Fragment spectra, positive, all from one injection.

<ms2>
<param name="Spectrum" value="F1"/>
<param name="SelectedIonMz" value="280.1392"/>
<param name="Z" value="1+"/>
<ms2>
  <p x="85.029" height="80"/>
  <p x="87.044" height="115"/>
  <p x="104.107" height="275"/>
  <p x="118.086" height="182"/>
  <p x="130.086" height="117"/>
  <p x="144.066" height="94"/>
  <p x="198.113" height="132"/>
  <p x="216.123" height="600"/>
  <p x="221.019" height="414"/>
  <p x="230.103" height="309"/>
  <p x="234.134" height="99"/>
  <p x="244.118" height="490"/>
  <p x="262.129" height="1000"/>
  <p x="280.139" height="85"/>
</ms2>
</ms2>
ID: Likely formula C11H21NO7 ([M+H]+, ion C11H22NO7+). (p = 0.98). Retention time: 36 s.
Assigned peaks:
- m/z 280.139 precursor
- m/z 262.129 C11H20NO6+ loss of H2O
- m/z 244.118 C11H18NO5+ loss of 2 H2O
- m/z 234.134 C10H20NO5+ loss of CH2O2
- m/z 230.103 C10H16NO5+ loss of CH6O2
- m/z 216.123 C10H18NO4+ loss of CH2O2 + H2O
- m/z 198.113 C10H16NO3+ loss of CH6O4
- m/z 144.066 C6H10NO3+
- m/z 130.086 C6H12NO2+
- m/z 118.086 C5H12NO2+
- m/z 104.107 C5H14NO+
- m/z 87.044 C4H7O2+
- m/z 85.029 C4H5O2+
Ranked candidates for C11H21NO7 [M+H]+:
- N-(1-Deoxy-1-fructosyl)valine, CC(C)C(NCC1(O)OC(CO)C(O)C1O)C(=O)O: 0.10
- N-(1-deoxy-fructopyranos-1-yl)-valine betaine, CC(C)C(NCC1(O)OCC(O)C(O)C1O)C(=O)O: 0.07
- CC(C)C(NCC(=O)C(O)C(O)C(O)CO)C(=O)O: 0.05
- CC(C)C(NC(C=O)C(O)C(O)C(O)CO)C(=O)O: 0.04
- other: 0.74

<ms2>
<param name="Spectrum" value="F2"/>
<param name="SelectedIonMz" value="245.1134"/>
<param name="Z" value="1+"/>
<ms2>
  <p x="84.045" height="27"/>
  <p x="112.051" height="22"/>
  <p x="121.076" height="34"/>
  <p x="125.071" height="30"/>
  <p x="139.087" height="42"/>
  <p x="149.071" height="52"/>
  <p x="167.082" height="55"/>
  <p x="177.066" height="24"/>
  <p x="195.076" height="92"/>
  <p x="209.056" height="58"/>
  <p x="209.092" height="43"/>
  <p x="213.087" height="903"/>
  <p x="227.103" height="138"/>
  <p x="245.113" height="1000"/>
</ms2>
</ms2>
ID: Likely formula C10H16N2O5 ([M+H]+, ion C10H17N2O5+). (p = 0.94). Retention time: 37 s.
Assigned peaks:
- m/z 245.113 precursor
- m/z 227.103 C10H15N2O4+ loss of H2O
- m/z 213.087 C9H13N2O4+ loss of CH4O
- m/z 209.092 C10H13N2O3+ loss of 2 H2O
- m/z 195.076 C9H11N2O3+ loss of CH6O2
- m/z 167.082 C8H11N2O2+ loss of C2H6O3
- m/z 149.071 C8H9N2O+ loss of C2H8O4
- m/z 139.087 C7H11N2O+

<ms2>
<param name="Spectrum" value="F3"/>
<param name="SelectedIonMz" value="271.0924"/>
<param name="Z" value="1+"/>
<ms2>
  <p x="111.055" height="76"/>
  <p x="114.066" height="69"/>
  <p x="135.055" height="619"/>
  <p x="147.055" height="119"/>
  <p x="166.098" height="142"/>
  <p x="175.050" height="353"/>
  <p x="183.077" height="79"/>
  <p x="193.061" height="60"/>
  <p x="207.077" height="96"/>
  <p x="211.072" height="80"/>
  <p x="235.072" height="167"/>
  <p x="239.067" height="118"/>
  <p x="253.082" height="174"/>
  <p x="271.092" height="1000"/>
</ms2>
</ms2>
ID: The ion is C11H15N2O6+. (p = 1.00). Retention time: 38 s.
Assigned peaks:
- m/z 271.092 precursor
- m/z 253.082 C11H13N2O5+ loss of H2O
- m/z 239.067 C10H11N2O5+ loss of CH4O
- m/z 235.072 C11H11N2O4+ loss of 2 H2O
- m/z 211.072 C9H11N2O4+ loss of C2H4O2
- m/z 207.077 C10H11N2O3+ loss of CH2O2 + H2O
- m/z 193.061 C9H9N2O3+ loss of C2H6O3
- m/z 183.077 C8H11N2O3+ loss of C3H4O3
- m/z 175.050 C9H7N2O2+ loss of C2H8O4
- m/z 147.055 C8H7N2O+
- m/z 135.055 C7H7N2O+
- m/z 111.055 C5H7N2O+

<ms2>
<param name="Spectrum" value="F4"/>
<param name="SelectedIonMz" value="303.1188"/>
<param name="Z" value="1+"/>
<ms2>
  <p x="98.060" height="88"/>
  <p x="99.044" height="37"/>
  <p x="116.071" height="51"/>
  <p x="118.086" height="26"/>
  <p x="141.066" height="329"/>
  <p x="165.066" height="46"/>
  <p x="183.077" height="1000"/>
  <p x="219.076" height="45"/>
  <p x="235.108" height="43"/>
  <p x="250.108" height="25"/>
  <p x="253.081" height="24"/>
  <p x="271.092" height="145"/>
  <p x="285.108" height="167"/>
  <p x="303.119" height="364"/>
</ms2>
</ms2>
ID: Best ion formula, uncertain: C12H19N2O7+. (p = 0.90). Retention time: 38 s.
Assigned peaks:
- m/z 303.119 precursor
- m/z 285.108 C12H17N2O6+ loss of H2O
- m/z 271.092 C11H15N2O6+ loss of CH4O
- m/z 219.076 C11H11N2O3+ loss of CH8O4
- m/z 183.077 C8H11N2O3+
- m/z 165.066 C8H9N2O2+
- m/z 141.066 C6H9N2O2+
- m/z 116.071 C5H10NO2+
- m/z 98.060 C5H8NO+

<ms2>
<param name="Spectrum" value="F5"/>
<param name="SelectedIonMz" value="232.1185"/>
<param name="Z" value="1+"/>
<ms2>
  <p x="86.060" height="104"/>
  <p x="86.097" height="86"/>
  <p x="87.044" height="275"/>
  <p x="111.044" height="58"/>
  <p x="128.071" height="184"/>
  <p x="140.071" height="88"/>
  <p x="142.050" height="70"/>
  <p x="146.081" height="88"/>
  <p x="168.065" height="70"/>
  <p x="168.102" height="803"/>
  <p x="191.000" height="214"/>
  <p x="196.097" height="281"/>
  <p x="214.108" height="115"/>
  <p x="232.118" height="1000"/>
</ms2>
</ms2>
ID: Likely formula C10H17NO5 ([M+H]+, ion C10H18NO5+). (p = 0.83). Retention time: 38 s.
Assigned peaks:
- m/z 232.118 precursor
- m/z 214.108 C10H16NO4+ loss of H2O
- m/z 196.097 C10H14NO3+ loss of 2 H2O
- m/z 168.102 C9H14NO2+ loss of CH2O2 + H2O
- m/z 168.065 C8H10NO3+ loss of C2H8O2
- m/z 146.081 C6H12NO3+ loss of C4H6O2
- m/z 142.050 C6H8NO3+ loss of C4H10O2
- m/z 140.071 C7H10NO2+ loss of C3H8O3
- m/z 128.071 C6H10NO2+
- m/z 111.044 C6H7O2+
- m/z 87.044 C4H7O2+
- m/z 86.097 C5H12N+
- m/z 86.060 C4H8NO+

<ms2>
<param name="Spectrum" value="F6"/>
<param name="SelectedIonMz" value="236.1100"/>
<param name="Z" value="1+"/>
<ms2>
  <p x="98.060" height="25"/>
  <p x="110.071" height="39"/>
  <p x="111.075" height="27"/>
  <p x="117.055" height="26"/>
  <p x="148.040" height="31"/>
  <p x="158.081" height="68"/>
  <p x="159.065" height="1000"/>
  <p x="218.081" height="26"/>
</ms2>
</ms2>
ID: Not annotated. Retention time: 39 s.

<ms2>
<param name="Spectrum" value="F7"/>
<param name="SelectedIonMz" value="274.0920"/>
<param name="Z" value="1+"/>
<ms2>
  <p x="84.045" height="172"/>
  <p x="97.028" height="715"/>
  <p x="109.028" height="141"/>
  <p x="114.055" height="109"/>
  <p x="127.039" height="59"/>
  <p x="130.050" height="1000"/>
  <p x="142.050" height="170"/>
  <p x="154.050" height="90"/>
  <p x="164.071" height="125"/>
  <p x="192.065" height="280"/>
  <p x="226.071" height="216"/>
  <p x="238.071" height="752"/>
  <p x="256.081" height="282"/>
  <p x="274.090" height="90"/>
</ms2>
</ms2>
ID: The ion is C11H16NO7+. (p = 0.99). Retention time: 40 s.
Assigned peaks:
- m/z 274.090 precursor
- m/z 256.081 C11H14NO6+ loss of H2O
- m/z 238.071 C11H12NO5+ loss of 2 H2O
- m/z 226.071 C10H12NO5+ loss of CH4O2
- m/z 192.065 C10H10NO3+ loss of CH6O4
- m/z 164.071 C9H10NO2+
- m/z 154.050 C7H8NO3+
- m/z 142.050 C6H8NO3+
- m/z 130.050 C5H8NO3+
- m/z 127.039 C6H7O3+
- m/z 114.055 C5H8NO2+
- m/z 109.028 C6H5O2+
- m/z 97.028 C5H5O2+
- m/z 84.045 C4H6NO+
Ranked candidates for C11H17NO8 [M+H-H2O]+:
- N-Fructosyl pyroglutamate, O=C(O)C1CCC(=O)N1CC1(O)OC(CO)C(O)C1O: 0.12
- O=C(O)C1CCC(=O)N1CC1(O)OCC(O)C(O)C1O: 0.07
- O=C(CN1C(=O)CCC1C(=O)O)C(O)C(O)C(O)CO: 0.04
- other: 0.77

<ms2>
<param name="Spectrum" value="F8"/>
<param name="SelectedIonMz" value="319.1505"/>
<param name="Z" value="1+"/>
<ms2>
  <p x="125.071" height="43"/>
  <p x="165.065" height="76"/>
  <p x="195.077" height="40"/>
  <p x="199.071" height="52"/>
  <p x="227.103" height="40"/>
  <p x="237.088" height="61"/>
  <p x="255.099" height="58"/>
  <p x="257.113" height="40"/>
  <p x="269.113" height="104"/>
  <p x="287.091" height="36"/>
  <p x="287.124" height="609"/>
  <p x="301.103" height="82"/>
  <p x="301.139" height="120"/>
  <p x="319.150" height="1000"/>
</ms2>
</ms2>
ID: Likely formula C13H22N2O7 ([M+H]+, ion C13H23N2O7+). (p = 0.70). Retention time: 41 s.
Assigned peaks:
- m/z 319.150 precursor
- m/z 301.139 C13H21N2O6+ loss of H2O
- m/z 287.124 C12H19N2O6+ loss of CH4O
- m/z 269.113 C12H17N2O5+ loss of CH6O2
- m/z 257.113 C11H17N2O5+ loss of C2H6O2
- m/z 255.099 C11H15N2O5+ loss of C2H8O2
- m/z 237.088 C11H13N2O4+ loss of C2H10O3
- m/z 227.103 C10H15N2O4+ loss of C3H8O3
- m/z 199.071 C8H11N2O4+
- m/z 165.065 C8H9N2O2+
- m/z 125.071 C6H9N2O+

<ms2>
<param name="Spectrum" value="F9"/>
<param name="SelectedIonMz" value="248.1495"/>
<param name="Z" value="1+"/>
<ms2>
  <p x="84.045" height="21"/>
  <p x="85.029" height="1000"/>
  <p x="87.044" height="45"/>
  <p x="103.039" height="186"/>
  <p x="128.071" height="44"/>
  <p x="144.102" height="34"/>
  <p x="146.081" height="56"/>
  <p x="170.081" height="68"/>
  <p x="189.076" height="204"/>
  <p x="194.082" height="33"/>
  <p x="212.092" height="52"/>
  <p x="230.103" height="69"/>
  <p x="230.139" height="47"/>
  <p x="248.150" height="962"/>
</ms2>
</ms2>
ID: Lipid: CAR 4:0;O (C11H21NO5, [M+H]+). Retention time: 43 s.
Assigned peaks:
- m/z 248.150 precursor
- m/z 230.139 C11H20NO4+ loss of H2O
- m/z 189.076 C8H13O5+ loss of C3H9N
- m/z 170.081 C8H12NO3+ loss of C3H10O2
- m/z 146.081 C6H12NO3+
- m/z 128.071 C6H10NO2+
- m/z 103.039 C4H7O3+
- m/z 87.044 C4H7O2+
- m/z 85.029 C4H5O2+

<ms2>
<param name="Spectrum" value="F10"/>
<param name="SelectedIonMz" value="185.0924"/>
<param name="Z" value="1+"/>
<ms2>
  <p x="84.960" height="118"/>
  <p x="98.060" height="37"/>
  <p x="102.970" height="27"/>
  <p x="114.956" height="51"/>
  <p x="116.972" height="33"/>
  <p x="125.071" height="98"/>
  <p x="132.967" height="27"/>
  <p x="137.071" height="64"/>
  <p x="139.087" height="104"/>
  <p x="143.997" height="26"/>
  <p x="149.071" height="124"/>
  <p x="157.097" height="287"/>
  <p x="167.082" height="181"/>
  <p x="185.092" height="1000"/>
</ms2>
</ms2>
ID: The ion is C8H13N2O3+. (p = 0.98). Retention time: 44 s.
Assigned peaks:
- m/z 185.092 precursor
- m/z 167.082 C8H11N2O2+ loss of H2O
- m/z 157.097 C7H13N2O2+ loss of CO
- m/z 149.071 C8H9N2O+ loss of 2 H2O
- m/z 139.087 C7H11N2O+ loss of CH2O2
- m/z 137.071 C7H9N2O+ loss of CH4O2
- m/z 125.071 C6H9N2O+ loss of C2H4O2
- m/z 98.060 C5H8NO+ loss of C3H5NO2

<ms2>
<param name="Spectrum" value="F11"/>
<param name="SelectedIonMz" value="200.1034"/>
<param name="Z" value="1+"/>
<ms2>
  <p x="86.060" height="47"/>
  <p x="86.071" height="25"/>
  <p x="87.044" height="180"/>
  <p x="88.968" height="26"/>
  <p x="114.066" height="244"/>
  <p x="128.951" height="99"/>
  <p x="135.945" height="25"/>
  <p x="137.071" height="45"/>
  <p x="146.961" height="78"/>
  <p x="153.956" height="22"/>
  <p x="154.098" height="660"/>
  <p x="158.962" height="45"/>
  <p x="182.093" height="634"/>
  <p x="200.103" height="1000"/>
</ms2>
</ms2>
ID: Likely formula C8H13N3O3 ([M+H]+, ion C8H14N3O3+). Likely class: Carboxylic acids and derivatives. (p = 0.91). Retention time: 49 s.
Assigned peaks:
- m/z 200.103 precursor
- m/z 182.093 C8H12N3O2+ loss of H2O
- m/z 154.098 C7H12N3O+ loss of CH2O2
- m/z 137.071 C7H9N2O+ loss of CH5NO2
- m/z 114.066 C4H8N3O+ loss of C4H6O2
- m/z 87.044 C4H7O2+
- m/z 86.060 C4H8NO+
Ranked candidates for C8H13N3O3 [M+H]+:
- 4-(2-imino-3-methyl-5-oxoimidazolidin-1-yl)butanoic acid, CN1CC(=O)N(CCCC(=O)O)C1=N: 0.41
- CN1CC(=O)NC1=NCCCC(=O)O (in silico): 0.05
- other: 0.54

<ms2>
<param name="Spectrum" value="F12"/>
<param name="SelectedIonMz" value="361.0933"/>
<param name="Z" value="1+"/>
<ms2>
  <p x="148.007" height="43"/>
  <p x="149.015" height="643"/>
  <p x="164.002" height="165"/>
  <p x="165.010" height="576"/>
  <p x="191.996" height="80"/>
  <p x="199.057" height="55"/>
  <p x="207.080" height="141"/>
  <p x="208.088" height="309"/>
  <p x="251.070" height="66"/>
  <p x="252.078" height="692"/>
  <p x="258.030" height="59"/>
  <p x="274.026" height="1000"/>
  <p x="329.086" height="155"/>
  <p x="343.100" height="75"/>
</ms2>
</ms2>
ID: Not annotated. Retention time: 53 s.

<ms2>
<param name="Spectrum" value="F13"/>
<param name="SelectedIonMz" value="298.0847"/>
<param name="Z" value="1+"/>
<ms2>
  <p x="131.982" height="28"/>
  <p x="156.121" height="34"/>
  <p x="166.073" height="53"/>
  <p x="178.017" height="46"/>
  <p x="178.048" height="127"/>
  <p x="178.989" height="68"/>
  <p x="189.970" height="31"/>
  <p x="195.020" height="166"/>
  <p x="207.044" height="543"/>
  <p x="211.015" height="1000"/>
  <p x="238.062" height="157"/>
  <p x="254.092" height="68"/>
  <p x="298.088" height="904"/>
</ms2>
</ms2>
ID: Unknown. Retention time: 53 s.

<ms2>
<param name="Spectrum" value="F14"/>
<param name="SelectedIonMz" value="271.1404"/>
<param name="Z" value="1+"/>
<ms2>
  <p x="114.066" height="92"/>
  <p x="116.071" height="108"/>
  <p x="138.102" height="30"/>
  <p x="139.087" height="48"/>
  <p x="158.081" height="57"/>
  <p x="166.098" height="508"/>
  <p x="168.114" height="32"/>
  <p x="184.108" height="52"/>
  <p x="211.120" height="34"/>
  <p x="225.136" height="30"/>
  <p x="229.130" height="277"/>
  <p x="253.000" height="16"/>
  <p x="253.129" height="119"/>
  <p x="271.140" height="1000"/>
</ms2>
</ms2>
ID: Likely formula C11H18N4O4 ([M+H]+, ion C11H19N4O4+). (p = 0.96). Retention time: 56 s.
Assigned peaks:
- m/z 271.140 precursor
- m/z 253.129 C11H17N4O3+ loss of H2O
- m/z 229.130 C9H17N4O3+ loss of C2H2O
- m/z 225.136 C10H17N4O2+ loss of CH2O2
- m/z 211.120 C9H15N4O2+ loss of C2H4O2
- m/z 184.108 C8H14N3O2+ loss of C3H5NO2
- m/z 168.114 C8H14N3O+
- m/z 166.098 C8H12N3O+
- m/z 158.081 C7H12NO3+
- m/z 139.087 C7H11N2O+
- m/z 138.102 C7H12N3+
- m/z 116.071 C5H10NO2+
- m/z 114.066 C4H8N3O+
Ranked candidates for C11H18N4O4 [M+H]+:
- CC(=O)NC(CCCN=C1NC(=O)C(C)N1)C(=O)O (in silico): 0.20
- other: 0.80

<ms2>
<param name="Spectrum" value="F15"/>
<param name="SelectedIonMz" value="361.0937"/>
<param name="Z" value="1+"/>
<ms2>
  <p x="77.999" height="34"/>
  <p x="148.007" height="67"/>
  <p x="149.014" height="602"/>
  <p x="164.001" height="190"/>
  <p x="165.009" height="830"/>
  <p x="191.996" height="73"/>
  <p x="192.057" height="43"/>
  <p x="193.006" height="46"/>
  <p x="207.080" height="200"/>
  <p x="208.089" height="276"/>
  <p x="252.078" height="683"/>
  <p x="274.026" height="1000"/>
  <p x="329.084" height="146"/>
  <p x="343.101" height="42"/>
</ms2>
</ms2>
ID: Unknown. Retention time: 58 s.

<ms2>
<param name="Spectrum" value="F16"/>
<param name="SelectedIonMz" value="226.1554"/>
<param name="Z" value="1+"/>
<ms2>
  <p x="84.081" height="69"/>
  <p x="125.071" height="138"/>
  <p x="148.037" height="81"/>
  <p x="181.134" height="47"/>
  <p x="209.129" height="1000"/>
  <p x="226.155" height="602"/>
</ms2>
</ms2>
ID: Likely formula C11H19N3O2 ([M+H]+, ion C11H20N3O2+). (p = 0.96). Retention time: 67 s.
Assigned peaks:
- m/z 226.155 precursor
- m/z 209.129 C11H17N2O2+ loss of NH3
- m/z 181.134 C10H17N2O+ loss of CH3NO
- m/z 125.071 C6H9N2O+
- m/z 84.081 C5H10N+
Ranked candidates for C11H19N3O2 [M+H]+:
- NCCCCC1NC(=O)C2CCCN2C1=O: 0.40
- other: 0.60

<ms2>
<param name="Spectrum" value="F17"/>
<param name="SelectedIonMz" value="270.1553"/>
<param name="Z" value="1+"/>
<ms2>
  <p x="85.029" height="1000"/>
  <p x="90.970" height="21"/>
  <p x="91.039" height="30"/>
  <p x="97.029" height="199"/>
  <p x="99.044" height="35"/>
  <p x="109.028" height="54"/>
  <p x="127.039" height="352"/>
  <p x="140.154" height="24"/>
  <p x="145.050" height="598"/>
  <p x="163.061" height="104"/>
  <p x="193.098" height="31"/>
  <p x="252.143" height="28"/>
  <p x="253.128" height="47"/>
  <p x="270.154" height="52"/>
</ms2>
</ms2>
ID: Likely formula C10H20O7 ([M+NH4]+, ion C10H24NO7+). (p = 0.99). Retention time: 96 s.
Assigned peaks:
- m/z 270.154 precursor
- m/z 253.128 C10H21O7+ loss of NH3
- m/z 145.050 C6H9O4+
- m/z 127.039 C6H7O3+
- m/z 109.028 C6H5O2+
- m/z 97.029 C5H5O2+
- m/z 85.029 C4H5O2+

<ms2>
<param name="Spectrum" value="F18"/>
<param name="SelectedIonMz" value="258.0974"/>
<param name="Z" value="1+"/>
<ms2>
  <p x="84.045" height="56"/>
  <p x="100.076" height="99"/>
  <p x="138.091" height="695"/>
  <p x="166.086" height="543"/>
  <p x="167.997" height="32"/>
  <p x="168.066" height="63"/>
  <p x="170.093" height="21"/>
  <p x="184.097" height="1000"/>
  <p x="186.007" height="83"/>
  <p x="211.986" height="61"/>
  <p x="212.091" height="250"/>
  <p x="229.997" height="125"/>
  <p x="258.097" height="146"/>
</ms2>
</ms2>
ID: Likely formula C11H15NO6 ([M+H]+, ion C11H16NO6+). (p = 0.88). Retention time: 142 s.
Assigned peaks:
- m/z 258.097 precursor
- m/z 212.091 C10H14NO4+ loss of CH2O2
- m/z 184.097 C9H14NO3+ loss of C2H2O3
- m/z 168.066 C8H10NO3+ loss of C3H6O3
- m/z 166.086 C9H12NO2+ loss of C2H4O4
- m/z 138.091 C8H12NO+
- m/z 100.076 C5H10NO+
- m/z 84.045 C4H6NO+
Ranked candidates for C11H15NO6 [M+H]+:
- 2-(3,4-dimethyl-2,5-dioxopyrrolidin-1-yl)pentanedioic acid, CC1C(=O)N(C(CCC(=O)O)C(=O)O)C(=O)C1C: 0.12
- 2-(4-methyl-2,6-dioxopiperidin-1-yl)pentanedioic acid, CC1CC(=O)N(C(CCC(=O)O)C(=O)O)C(=O)C1: 0.10
- O=C(O)C(=O)CCCCN1C(=O)CCC1C(=O)O (in silico): 0.06
- other: 0.72

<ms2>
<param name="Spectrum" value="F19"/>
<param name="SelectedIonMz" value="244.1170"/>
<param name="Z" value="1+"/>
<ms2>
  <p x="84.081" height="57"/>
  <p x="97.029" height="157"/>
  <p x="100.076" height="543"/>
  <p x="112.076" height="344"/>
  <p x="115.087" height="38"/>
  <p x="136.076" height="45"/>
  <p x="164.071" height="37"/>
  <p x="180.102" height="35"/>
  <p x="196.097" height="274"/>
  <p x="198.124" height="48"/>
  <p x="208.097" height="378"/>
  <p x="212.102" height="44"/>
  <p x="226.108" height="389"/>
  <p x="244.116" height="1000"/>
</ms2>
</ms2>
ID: Unassigned. Retention time: 161 s.

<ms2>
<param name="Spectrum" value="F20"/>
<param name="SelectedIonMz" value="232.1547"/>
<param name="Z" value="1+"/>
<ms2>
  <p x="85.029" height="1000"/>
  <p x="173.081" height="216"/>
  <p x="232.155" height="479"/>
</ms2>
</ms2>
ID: The ion is C11H22NO4+. (p = 1.00). Retention time: 164 s.
Assigned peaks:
- m/z 232.155 precursor
- m/z 173.081 C8H13O4+ loss of C3H9N
- m/z 85.029 C4H5O2+

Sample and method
Species: Fusarium culmorum
Instrument: Q-Exactive
Preparation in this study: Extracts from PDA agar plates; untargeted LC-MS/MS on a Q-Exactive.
Medium: PDA agar
Treatment: monoculture
Project: Fusarium - Serratia Interaction
Keywords: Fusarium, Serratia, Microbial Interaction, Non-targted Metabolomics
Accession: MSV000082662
